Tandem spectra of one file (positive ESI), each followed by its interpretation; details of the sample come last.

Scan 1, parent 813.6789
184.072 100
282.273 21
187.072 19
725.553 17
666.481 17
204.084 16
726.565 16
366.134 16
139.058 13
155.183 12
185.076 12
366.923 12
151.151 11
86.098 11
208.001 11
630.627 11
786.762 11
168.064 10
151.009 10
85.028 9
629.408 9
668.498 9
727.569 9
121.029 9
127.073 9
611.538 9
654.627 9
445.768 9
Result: sphingomyelin; SM 42:2;O2; C47H93N2O6P; [M+H]+. Elutes at 464 s.

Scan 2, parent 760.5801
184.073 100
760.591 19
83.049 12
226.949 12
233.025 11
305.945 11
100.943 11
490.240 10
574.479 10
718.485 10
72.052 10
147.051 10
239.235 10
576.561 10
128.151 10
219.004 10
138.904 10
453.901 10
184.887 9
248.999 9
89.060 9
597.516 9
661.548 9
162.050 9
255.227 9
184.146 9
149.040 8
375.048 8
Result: Level 3: PC 34:1 | C42H82NO8P | [M+H]+. Elutes at 699 s.

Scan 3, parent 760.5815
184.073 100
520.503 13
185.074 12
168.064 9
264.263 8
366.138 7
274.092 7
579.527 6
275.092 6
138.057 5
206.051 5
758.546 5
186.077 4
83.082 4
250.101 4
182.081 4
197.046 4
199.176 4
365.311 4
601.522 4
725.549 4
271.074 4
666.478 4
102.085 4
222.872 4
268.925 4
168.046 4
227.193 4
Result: [M+H]+ of PC 34:1, C42H82NO8P (rule-based lipid annotation). Elutes at 515 s.

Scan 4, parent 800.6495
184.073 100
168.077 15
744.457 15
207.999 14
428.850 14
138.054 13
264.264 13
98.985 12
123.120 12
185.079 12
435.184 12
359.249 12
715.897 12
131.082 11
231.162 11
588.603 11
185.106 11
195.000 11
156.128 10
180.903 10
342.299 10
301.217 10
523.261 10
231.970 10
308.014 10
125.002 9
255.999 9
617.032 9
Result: [M+H]+ of PC O-38:2, C46H90NO7P (rule-based lipid annotation). Elutes at 466 s.

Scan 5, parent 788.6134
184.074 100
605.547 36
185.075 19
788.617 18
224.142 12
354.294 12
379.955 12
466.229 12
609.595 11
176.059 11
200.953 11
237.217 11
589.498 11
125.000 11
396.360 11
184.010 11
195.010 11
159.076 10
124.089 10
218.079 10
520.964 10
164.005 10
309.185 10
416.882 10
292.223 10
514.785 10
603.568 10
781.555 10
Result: Lipid: PC 36:1 (C44H86NO8P, [M+H]+). Elutes at 620 s.

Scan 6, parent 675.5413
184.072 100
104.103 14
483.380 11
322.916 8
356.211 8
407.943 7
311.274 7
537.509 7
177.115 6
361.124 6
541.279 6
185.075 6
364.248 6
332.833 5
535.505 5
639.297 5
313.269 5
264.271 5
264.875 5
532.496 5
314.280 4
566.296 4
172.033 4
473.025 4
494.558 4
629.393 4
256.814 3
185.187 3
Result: Lipid: SM 32:1;O2 (C37H75N2O6P, [M+H]+). Elutes at 533 s.

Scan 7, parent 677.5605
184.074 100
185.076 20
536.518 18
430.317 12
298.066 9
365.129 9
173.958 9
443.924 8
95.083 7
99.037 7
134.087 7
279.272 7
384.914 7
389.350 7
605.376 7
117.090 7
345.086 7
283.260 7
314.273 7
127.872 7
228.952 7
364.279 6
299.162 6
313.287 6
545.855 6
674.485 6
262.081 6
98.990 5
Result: Fragments are those of a sphingomyelin. Mass fits SM 32:0;O2, C37H77N2O6P, as [M+H]+. Elutes at 537 s.

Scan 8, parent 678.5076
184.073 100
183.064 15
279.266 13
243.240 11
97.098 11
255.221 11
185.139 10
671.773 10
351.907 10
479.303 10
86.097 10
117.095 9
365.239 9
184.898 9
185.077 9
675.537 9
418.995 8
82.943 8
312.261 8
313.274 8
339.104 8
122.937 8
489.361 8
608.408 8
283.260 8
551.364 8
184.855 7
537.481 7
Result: The ion is C36H73NO8P+. (p = 0.90). Elutes at 590 s.

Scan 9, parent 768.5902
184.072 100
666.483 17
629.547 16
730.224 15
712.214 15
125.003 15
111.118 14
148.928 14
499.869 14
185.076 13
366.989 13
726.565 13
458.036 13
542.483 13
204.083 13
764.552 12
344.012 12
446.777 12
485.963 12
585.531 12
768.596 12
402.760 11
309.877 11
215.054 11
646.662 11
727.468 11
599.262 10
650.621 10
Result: Level 3: PC O-36:4 | C44H82NO7P | [M+H]+. Sum composition; the individual chains are not resolved. Elutes at 459 s.

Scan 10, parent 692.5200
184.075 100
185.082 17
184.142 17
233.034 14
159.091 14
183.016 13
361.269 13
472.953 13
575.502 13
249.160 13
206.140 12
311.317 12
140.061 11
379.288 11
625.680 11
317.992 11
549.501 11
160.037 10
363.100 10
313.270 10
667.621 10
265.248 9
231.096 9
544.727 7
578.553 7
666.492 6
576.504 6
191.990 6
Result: phosphatidylcholine; PC 29:0; C37H74NO8P; [M+H]+. Elutes at 536 s.

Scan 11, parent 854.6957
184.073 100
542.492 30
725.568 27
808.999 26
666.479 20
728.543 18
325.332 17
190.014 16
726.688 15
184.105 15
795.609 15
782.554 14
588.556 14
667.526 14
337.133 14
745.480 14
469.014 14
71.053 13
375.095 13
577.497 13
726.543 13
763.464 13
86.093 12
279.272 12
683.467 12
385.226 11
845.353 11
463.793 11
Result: ether phosphatidylcholine; PC O-42:3; C50H96NO7P; [M+H]+. Elutes at 534 s.

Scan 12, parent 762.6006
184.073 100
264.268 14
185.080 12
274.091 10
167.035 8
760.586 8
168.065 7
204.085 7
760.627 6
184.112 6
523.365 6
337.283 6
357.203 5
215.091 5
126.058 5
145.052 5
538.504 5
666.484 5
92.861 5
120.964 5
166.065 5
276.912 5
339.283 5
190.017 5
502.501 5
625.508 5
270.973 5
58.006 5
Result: Lipid: PC 34:0 (C42H84NO8P, [M+H]+). Elutes at 514 s.

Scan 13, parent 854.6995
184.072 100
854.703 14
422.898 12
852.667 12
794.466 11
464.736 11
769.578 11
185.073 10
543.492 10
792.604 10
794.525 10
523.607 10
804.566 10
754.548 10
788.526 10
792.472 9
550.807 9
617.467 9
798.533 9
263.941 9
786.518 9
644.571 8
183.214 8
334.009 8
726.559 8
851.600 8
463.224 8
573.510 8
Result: Level 3: PC O-42:3 | C50H96NO7P | [M+H]+. Elutes at 570 s.

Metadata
Instrument: maXis
Method: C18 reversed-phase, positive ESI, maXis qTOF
Run type: blank
Study: Cross Sectional CF Sputum Samples
MassIVE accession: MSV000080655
